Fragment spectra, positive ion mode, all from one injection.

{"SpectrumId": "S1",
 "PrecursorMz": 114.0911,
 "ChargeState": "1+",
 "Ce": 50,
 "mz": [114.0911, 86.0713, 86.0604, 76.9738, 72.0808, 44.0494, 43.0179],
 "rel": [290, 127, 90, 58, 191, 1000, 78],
 "ann": ["C6H12NO+ precursor", "", "C4H8NO+ (C2H4 lost)", "", "C4H10N+ (C2H2O lost)", "C2H6N+ (C4H6O lost)", "C2H3O+ (C4H9N lost)"]}
Call: Ion formula C6H12NO+; adduct and structure open. Elutes at 18.9 min.

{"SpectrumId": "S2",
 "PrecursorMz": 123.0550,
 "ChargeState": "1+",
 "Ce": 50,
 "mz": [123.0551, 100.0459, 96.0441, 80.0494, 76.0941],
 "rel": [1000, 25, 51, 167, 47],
 "ann": ["C6H7N2O+ precursor", "", "C5H6NO+ (HCN lost)", "C5H6N+ (HNCO lost)", ""]}
Call: Ion C6H7N2O+, likely [M+H]+ of C6H6N2O; structure open. Elutes at 18.9 min.
Possible structures for C6H6N2O [M+H]+ (probability): 30% Nicotinamide, NC(=O)c1cccnc1; 30% Isonicotinamide, NC(=O)c1ccncc1; 40% not listed

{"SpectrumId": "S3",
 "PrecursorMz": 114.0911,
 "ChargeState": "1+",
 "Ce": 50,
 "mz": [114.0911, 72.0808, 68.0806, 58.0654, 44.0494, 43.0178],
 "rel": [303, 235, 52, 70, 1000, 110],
 "ann": ["C6H12NO+ precursor", "C4H10N+ (C2H2O lost)", "", "C3H8N+ (C3H4O lost)", "C2H6N+ (C4H6O lost)", "C2H3O+ (C4H9N lost)"]}
Call: Ion formula C6H12NO+; adduct and structure open. Elutes at 18.7 min.

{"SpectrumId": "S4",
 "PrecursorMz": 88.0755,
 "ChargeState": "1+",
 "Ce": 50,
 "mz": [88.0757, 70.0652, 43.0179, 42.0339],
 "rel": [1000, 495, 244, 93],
 "ann": ["C4H10NO+ precursor", "C4H8N+ (H2O lost)", "C2H3O+ (C2H7N lost)", "C2H4N+ (C2H6O lost)"]}
Call: Ion C4H10NO+, likely [M+H]+ of C4H9NO; structure open. Elutes at 18.8 min.
Possible structures for C4H9NO [M+H]+ (probability): 15% Dimethylacetamide, CC(=O)N(C)C; 6% N-ethylacetamide, CCNC(C)=O; 4% 2-(1-Aziridinyl)ethanol, OCCN1CC1; 75% not listed

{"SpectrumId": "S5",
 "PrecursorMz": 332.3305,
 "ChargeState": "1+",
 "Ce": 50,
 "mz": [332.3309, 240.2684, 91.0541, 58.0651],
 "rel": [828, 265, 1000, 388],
 "ann": ["C23H42N+ precursor", "C16H34N+ (C7H8 lost)", "C7H7+", "C3H8N+"]}
Call: [M]+ of C23H42N: Benzyl-dimethyl-tetradecylammonium, CCCCCCCCCCCCCC[N+](C)(C)Cc1ccccc1, or an isomer much like it. Likely class: Benzene and substituted derivatives. Elutes at 18.9 min.
Possible structures for C23H42N [M]+ (probability): 97% Benzyl-dimethyl-tetradecylammonium, CCCCCCCCCCCCCC[N+](C)(C)Cc1ccccc1; 3% not listed

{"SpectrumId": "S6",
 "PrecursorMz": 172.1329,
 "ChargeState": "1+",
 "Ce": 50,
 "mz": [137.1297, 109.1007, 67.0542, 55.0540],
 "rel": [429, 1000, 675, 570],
 "ann": ["", "C8H13+ (CH5NO2 lost)", "C5H7+", "C4H7+"]}
Call: Ion formula C9H18NO2+; adduct and structure open. Elutes at 18.9 min.

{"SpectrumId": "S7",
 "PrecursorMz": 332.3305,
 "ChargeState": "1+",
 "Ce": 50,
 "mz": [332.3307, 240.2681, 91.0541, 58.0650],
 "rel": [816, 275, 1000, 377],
 "ann": ["C23H42N+ precursor", "C16H34N+ (C7H8 lost)", "C7H7+", "C3H8N+"]}
Call: [M]+ of C23H42N: Benzyl-dimethyl-tetradecylammonium, CCCCCCCCCCCCCC[N+](C)(C)Cc1ccccc1, or an isomer much like it. Likely class: Benzene and substituted derivatives. Elutes at 18.9 min.
Possible structures for C23H42N [M]+ (probability): 97% Benzyl-dimethyl-tetradecylammonium, CCCCCCCCCCCCCC[N+](C)(C)Cc1ccccc1; 3% not listed

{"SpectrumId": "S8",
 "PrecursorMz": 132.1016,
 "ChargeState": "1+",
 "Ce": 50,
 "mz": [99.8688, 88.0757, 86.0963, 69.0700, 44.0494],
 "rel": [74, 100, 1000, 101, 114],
 "ann": ["", "C4H10NO+ (C2H4O lost)", "C5H12N+ (CH2O2 lost)", "C5H9+ (CH5NO2 lost)", "C2H6N+ (C4H8O2 lost)"]}
Call: Ion C6H14NO2+, likely [M+H]+ of C6H13NO2; structure open. Likely class: Carboxylic acids and derivatives. Elutes at 18.7 min.
Possible structures for C6H13NO2 [M+H]+ (probability): 28% Leucine, CC(C)CC(N)C(=O)O; 4% Isoleucine, CCC(C)C(N)C(=O)O; 68% not listed

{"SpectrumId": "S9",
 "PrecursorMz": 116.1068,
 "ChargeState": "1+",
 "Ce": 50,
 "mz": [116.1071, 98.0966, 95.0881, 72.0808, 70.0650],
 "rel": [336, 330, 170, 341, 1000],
 "ann": ["C6H14NO+ precursor", "C6H12N+ (H2O lost)", "", "C4H10N+ (C2H4O lost)", "C4H8N+ (C2H6O lost)"]}
Call: Ion formula C6H14NO+; adduct and structure open. Elutes at 18.9 min.

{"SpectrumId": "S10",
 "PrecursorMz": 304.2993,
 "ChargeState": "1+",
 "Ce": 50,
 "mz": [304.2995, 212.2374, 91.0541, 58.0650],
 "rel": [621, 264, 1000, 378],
 "ann": ["C21H38N+ precursor", "C14H30N+ (C7H8 lost)", "C7H7+", "C3H8N+"]}
Call: [M]+ of C21H38N: Benzododecinium, CCCCCCCCCCCC[N+](C)(C)Cc1ccccc1, or an isomer much like it. Likely class: Benzene and substituted derivatives. Elutes at 18.7 min.
Possible structures for C21H38N [M]+ (probability): 97% Benzododecinium, CCCCCCCCCCCC[N+](C)(C)Cc1ccccc1; 3% not listed

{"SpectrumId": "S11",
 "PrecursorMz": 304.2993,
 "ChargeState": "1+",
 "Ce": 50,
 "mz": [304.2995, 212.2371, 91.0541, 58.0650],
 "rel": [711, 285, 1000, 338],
 "ann": ["C21H38N+ precursor", "C14H30N+ (C7H8 lost)", "C7H7+", "C3H8N+"]}
Call: [M]+ of C21H38N: Benzododecinium, CCCCCCCCCCCC[N+](C)(C)Cc1ccccc1, or an isomer much like it. Likely class: Benzene and substituted derivatives. Elutes at 18.9 min.
Possible structures for C21H38N [M]+ (probability): 97% Benzododecinium, CCCCCCCCCCCC[N+](C)(C)Cc1ccccc1; 3% not listed

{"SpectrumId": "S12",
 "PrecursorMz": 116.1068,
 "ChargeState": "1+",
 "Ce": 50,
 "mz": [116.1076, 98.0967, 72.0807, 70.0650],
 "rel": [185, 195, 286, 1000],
 "ann": ["C6H14NO+ precursor", "C6H12N+ (H2O lost)", "C4H10N+ (C2H4O lost)", "C4H8N+ (C2H6O lost)"]}
Call: Ion formula C6H14NO+; adduct and structure open. Elutes at 18.8 min.

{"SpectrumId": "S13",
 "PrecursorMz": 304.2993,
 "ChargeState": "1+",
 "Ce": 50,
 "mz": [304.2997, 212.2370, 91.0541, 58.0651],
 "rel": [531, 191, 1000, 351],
 "ann": ["C21H38N+ precursor", "C14H30N+ (C7H8 lost)", "C7H7+", "C3H8N+"]}
Call: [M]+ of C21H38N: Benzododecinium, CCCCCCCCCCCC[N+](C)(C)Cc1ccccc1, or an isomer much like it. Likely class: Benzene and substituted derivatives. Elutes at 18.9 min.
Possible structures for C21H38N [M]+ (probability): 97% Benzododecinium, CCCCCCCCCCCC[N+](C)(C)Cc1ccccc1; 3% not listed

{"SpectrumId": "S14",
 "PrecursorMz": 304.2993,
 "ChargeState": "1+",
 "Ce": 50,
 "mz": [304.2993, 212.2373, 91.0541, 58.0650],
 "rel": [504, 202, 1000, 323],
 "ann": ["C21H38N+ precursor", "C14H30N+ (C7H8 lost)", "C7H7+", "C3H8N+"]}
Call: [M]+ of C21H38N: Benzododecinium, CCCCCCCCCCCC[N+](C)(C)Cc1ccccc1, or an isomer much like it. Likely class: Benzene and substituted derivatives. Elutes at 18.6 min.
Possible structures for C21H38N [M]+ (probability): 97% Benzododecinium, CCCCCCCCCCCC[N+](C)(C)Cc1ccccc1; 3% not listed

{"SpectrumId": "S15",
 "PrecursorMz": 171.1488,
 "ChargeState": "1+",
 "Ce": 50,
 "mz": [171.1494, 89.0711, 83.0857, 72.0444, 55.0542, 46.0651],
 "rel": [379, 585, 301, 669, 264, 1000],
 "ann": ["C9H19N2O+ precursor", "C3H9N2O+ (C6H10 lost)", "C6H11+ (piece *C1CCCCC1)", "C3H6NO+ (C6H13N lost)", "C4H7+", "C2H8N+"]}
Call: C9H18N2O, seen as [M+H]+; assigned to 3-Cyclohexyl-1,1-dimethylurea, CN(C)C(=O)NC1CCCCC1. Likely class: Organic carbonic acids and derivatives. Elutes at 18.7 min.
Possible structures for C9H18N2O [M+H]+ (probability): 92% 3-Cyclohexyl-1,1-dimethylurea, CN(C)C(=O)NC1CCCCC1; 8% not listed

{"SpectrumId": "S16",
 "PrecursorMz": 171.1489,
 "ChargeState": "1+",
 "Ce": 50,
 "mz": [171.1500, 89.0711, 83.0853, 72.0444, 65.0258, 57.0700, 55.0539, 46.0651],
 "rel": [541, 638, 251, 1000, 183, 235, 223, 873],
 "ann": ["C9H19N2O+ precursor", "C3H9N2O+ (C6H10 lost)", "C6H11+ (piece *C1CCCCC1)", "C3H6NO+ (C6H13N lost)", "C4H3N+•", "C4H9+", "C4H7+", "C2H8N+"]}
Call: C9H18N2O, seen as [M+H]+; assigned to 3-Cyclohexyl-1,1-dimethylurea, CN(C)C(=O)NC1CCCCC1. Likely class: Organic carbonic acids and derivatives. Elutes at 18.7 min.
Possible structures for C9H18N2O [M+H]+ (probability): 92% 3-Cyclohexyl-1,1-dimethylurea, CN(C)C(=O)NC1CCCCC1; 8% not listed

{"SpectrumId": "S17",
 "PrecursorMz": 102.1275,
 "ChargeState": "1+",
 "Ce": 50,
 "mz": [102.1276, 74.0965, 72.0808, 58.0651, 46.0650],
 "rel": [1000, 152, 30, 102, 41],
 "ann": ["C6H16N+ precursor", "C4H12N+ (C2H4 lost)", "C4H10N+ (C2H6 lost)", "C3H8N+ (C3H8 lost)", "C2H8N+ (C4H8 lost)"]}
Call: Ion C6H16N+, likely [M+H]+ of C6H15N; structure open. Likely class: Organonitrogen compounds. Elutes at 18.8 min.
Possible structures for C6H15N [M+H]+ (probability): 49% Triethylamine, CCN(CC)CC; 51% not listed

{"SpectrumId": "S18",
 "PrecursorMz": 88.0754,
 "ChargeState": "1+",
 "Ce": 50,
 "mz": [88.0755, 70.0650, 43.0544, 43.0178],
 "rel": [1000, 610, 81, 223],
 "ann": ["C4H10NO+ precursor", "C4H8N+ (H2O lost)", "C3H7+ (CH3NO lost)", "C2H3O+ (C2H7N lost)"]}
Call: Ion C4H10NO+, likely [M+H]+ of C4H9NO; structure open. Elutes at 18.7 min.
Possible structures for C4H9NO [M+H]+ (probability): 19% 3-aminobutan-2-one, CC(=O)C(C)N; 81% not listed

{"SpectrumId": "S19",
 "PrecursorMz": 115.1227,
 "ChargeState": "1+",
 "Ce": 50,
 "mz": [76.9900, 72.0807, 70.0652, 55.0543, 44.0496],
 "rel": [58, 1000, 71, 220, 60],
 "ann": ["", "C4H10N+ (C2H5N lost)", "C4H8N+ (C2H7N lost)", "C4H7+ (C2H8N2 lost)", "C2H6N+ (C4H9N lost)"]}
Call: Ion C6H15N2+, likely [M+H]+ of C6H14N2; structure open. Elutes at 18.8 min.
Possible structures for C6H14N2 [M+H]+ (probability): 5% 2,4,5-trimethylimidazolidine, CC1NC(C)C(C)N1; 4% 2-methyl-1,3-diazepane, CC1NCCCCN1; 4% N'-ethenylbutane-1,4-diamine, C=CNCCCCN; 3% 2-(aziridin-1-yl)-2-methylpropan-1-amine, CC(C)(CN)N1CC1; 84% not listed

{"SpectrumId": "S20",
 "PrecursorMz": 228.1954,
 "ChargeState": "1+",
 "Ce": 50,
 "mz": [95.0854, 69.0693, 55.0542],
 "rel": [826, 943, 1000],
 "ann": ["C7H11+", "C5H9+", "C4H7+"]}
Call: Ion formula C13H26NO2+; adduct and structure open. Elutes at 18.8 min.

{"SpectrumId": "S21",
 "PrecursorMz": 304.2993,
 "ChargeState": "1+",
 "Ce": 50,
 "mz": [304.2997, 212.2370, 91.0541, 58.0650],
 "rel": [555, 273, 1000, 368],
 "ann": ["C21H38N+ precursor", "C14H30N+ (C7H8 lost)", "C7H7+", "C3H8N+"]}
Call: [M]+ of C21H38N: Benzododecinium, CCCCCCCCCCCC[N+](C)(C)Cc1ccccc1, or an isomer much like it. Likely class: Benzene and substituted derivatives. Elutes at 18.8 min.
Possible structures for C21H38N [M]+ (probability): 97% Benzododecinium, CCCCCCCCCCCC[N+](C)(C)Cc1ccccc1; 3% not listed

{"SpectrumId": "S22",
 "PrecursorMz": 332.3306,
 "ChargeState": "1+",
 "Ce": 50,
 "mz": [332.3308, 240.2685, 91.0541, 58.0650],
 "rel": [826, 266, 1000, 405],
 "ann": ["C23H42N+ precursor", "C16H34N+ (C7H8 lost)", "C7H7+", "C3H8N+"]}
Call: [M]+ of C23H42N: Benzyl-dimethyl-tetradecylammonium, CCCCCCCCCCCCCC[N+](C)(C)Cc1ccccc1, or an isomer much like it. Likely class: Benzene and substituted derivatives. Elutes at 18.8 min.
Possible structures for C23H42N [M]+ (probability): 97% Benzyl-dimethyl-tetradecylammonium, CCCCCCCCCCCCCC[N+](C)(C)Cc1ccccc1; 3% not listed

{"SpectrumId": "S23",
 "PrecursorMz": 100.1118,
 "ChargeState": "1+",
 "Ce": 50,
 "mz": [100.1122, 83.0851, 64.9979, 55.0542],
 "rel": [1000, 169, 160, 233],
 "ann": ["C6H14N+ precursor", "C6H11+ (NH3 lost)", "", "C4H7+ (C2H7N lost)"]}
Call: Ion formula C6H14N+; adduct and structure open. Elutes at 18.8 min.

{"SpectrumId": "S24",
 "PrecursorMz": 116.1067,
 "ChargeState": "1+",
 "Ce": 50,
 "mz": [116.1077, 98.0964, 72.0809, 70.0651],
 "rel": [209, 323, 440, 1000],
 "ann": ["C6H14NO+ precursor", "C6H12N+ (H2O lost)", "C4H10N+ (C2H4O lost)", "C4H8N+ (C2H6O lost)"]}
Call: Ion formula C6H14NO+; adduct and structure open. Elutes at 18.7 min.

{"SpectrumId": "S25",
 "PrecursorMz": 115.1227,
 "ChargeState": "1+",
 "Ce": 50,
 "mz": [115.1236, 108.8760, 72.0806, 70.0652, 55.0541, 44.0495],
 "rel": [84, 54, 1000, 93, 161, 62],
 "ann": ["C6H15N2+ precursor", "", "C4H10N+ (C2H5N lost)", "C4H8N+ (C2H7N lost)", "C4H7+ (C2H8N2 lost)", "C2H6N+ (C4H9N lost)"]}
Call: Ion C6H15N2+, likely [M+H]+ of C6H14N2; structure open. Elutes at 18.9 min.
Possible structures for C6H14N2 [M+H]+ (probability): 5% 2,4,5-trimethylimidazolidine, CC1NC(C)C(C)N1; 4% 2-methyl-1,3-diazepane, CC1NCCCCN1; 4% N'-ethenylbutane-1,4-diamine, C=CNCCCCN; 3% 2-(aziridin-1-yl)-2-methylpropan-1-amine, CC(C)(CN)N1CC1; 84% not listed

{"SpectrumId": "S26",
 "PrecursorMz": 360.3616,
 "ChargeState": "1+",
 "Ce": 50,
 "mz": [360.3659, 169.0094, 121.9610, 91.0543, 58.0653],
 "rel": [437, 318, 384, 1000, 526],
 "ann": ["C25H46N+ precursor", "", "", "C7H7+", "C3H8N+"]}
Call: Ion formula C25H46N+; adduct and structure open. Likely class: Benzene and substituted derivatives. Elutes at 18.7 min.

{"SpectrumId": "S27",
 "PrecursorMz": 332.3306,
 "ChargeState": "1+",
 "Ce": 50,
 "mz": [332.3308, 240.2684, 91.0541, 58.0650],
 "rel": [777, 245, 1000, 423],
 "ann": ["C23H42N+ precursor", "C16H34N+ (C7H8 lost)", "C7H7+", "C3H8N+"]}
Call: [M]+ of C23H42N: Benzyl-dimethyl-tetradecylammonium, CCCCCCCCCCCCCC[N+](C)(C)Cc1ccccc1, or an isomer much like it. Likely class: Benzene and substituted derivatives. Elutes at 18.6 min.
Possible structures for C23H42N [M]+ (probability): 97% Benzyl-dimethyl-tetradecylammonium, CCCCCCCCCCCCCC[N+](C)(C)Cc1ccccc1; 3% not listed

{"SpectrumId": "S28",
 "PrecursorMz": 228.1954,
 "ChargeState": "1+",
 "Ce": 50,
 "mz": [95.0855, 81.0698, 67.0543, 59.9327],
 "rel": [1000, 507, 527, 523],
 "ann": ["C7H11+", "C6H9+", "C5H7+", ""]}
Call: Ion formula C13H26NO2+; adduct and structure open. Elutes at 18.7 min.

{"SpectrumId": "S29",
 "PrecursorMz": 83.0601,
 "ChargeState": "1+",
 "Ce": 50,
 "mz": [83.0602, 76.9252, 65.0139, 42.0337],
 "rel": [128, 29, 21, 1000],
 "ann": ["C4H7N2+ precursor", "", "", "C2H4N+ (C2H3N lost)"]}
Call: Ion formula C4H7N2+; adduct and structure open. Elutes at 18.7 min.

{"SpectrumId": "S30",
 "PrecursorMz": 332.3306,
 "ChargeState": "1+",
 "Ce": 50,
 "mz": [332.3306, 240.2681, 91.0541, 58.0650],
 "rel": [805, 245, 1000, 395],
 "ann": ["C23H42N+ precursor", "C16H34N+ (C7H8 lost)", "C7H7+", "C3H8N+"]}
Call: [M]+ of C23H42N: Benzyl-dimethyl-tetradecylammonium, CCCCCCCCCCCCCC[N+](C)(C)Cc1ccccc1, or an isomer much like it. Likely class: Benzene and substituted derivatives. Elutes at 18.7 min.
Possible structures for C23H42N [M]+ (probability): 97% Benzyl-dimethyl-tetradecylammonium, CCCCCCCCCCCCCC[N+](C)(C)Cc1ccccc1; 3% not listed

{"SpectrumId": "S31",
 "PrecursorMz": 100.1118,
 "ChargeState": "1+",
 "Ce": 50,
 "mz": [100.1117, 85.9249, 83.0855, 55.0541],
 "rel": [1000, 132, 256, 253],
 "ann": ["C6H14N+ precursor", "", "C6H11+ (NH3 lost)", "C4H7+ (C2H7N lost)"]}
Call: Ion formula C6H14N+; adduct and structure open. Elutes at 18.9 min.

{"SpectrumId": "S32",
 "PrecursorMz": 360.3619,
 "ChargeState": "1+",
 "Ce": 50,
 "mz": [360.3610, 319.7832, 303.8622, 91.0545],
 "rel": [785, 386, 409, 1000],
 "ann": ["C25H46N+ precursor", "", "", "C7H7+"]}
Call: Ion formula C25H46N+; adduct and structure open. Likely class: Benzene and substituted derivatives. Elutes at 18.8 min.

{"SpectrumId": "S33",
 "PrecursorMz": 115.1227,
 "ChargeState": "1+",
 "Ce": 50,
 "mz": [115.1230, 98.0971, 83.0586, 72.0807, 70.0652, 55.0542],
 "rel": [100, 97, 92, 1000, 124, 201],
 "ann": ["C6H15N2+ precursor", "C6H12N+ (NH3 lost)", "", "C4H10N+ (C2H5N lost)", "C4H8N+ (C2H7N lost)", "C4H7+ (C2H8N2 lost)"]}
Call: Ion C6H15N2+, likely [M+H]+ of C6H14N2; structure open. Elutes at 18.9 min.
Possible structures for C6H14N2 [M+H]+ (probability): 5% 2,4,5-trimethylimidazolidine, CC1NC(C)C(C)N1; 4% 2-methyl-1,3-diazepane, CC1NCCCCN1; 4% N'-ethenylbutane-1,4-diamine, C=CNCCCCN; 3% 2-(aziridin-1-yl)-2-methylpropan-1-amine, CC(C)(CN)N1CC1; 84% not listed

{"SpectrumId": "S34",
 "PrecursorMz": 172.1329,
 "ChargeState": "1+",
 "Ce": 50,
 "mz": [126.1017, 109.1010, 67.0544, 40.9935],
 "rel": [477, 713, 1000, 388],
 "ann": ["", "C8H13+ (CH5NO2 lost)", "C5H7+", ""]}
Call: Ion formula C9H18NO2+; adduct and structure open. Likely class: Carboxylic acids and derivatives. Elutes at 18.9 min.

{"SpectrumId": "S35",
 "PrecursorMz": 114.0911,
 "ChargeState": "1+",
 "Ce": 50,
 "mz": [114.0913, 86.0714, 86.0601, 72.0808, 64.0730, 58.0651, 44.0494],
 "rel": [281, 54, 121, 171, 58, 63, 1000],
 "ann": ["C6H12NO+ precursor", "", "C4H8NO+ (C2H4 lost)", "C4H10N+ (C2H2O lost)", "", "C3H8N+ (C3H4O lost)", "C2H6N+ (C4H6O lost)"]}
Call: Ion formula C6H12NO+; adduct and structure open. Elutes at 18.8 min.

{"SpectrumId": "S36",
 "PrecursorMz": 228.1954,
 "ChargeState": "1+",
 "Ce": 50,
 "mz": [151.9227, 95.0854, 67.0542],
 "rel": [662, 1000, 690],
 "ann": ["", "C7H11+", "C5H7+"]}
Call: Ion formula C13H26NO2+; adduct and structure open. Elutes at 18.8 min.

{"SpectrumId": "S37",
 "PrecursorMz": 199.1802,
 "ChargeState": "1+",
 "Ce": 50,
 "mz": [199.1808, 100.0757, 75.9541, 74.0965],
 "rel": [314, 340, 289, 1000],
 "ann": ["C11H23N2O+ precursor", "C5H10NO+ (C6H13N lost)", "", "C4H12N+"]}
Call: Ion C11H23N2O+, likely [M+H]+ of C11H22N2O; structure open. Likely class: Organic carbonic acids and derivatives. Elutes at 18.8 min.
Possible structures for C11H22N2O [M+H]+ (probability): 37% 3-cyclohexyl-1,1-diethylurea, CCN(CC)C(=O)NC1CCCCC1; 63% not listed

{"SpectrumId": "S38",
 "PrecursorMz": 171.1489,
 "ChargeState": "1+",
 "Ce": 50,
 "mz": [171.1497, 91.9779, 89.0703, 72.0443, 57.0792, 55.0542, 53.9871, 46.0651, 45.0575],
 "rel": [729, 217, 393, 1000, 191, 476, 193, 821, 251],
 "ann": ["C9H19N2O+ precursor", "", "C3H9N2O+ (C6H10 lost)", "C3H6NO+ (C6H13N lost)", "", "C4H7+", "", "C2H8N+", ""]}
Call: Ion C9H19N2O+, likely [M+H]+ of C9H18N2O; structure open. Likely class: Organic carbonic acids and derivatives. Elutes at 18.9 min.
Possible structures for C9H18N2O [M+H]+ (probability): 30% 3-Cyclohexyl-1,1-dimethylurea, CN(C)C(=O)NC1CCCCC1; 70% not listed

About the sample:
Acquired on: Thermo Orbitrap Exploris 240
This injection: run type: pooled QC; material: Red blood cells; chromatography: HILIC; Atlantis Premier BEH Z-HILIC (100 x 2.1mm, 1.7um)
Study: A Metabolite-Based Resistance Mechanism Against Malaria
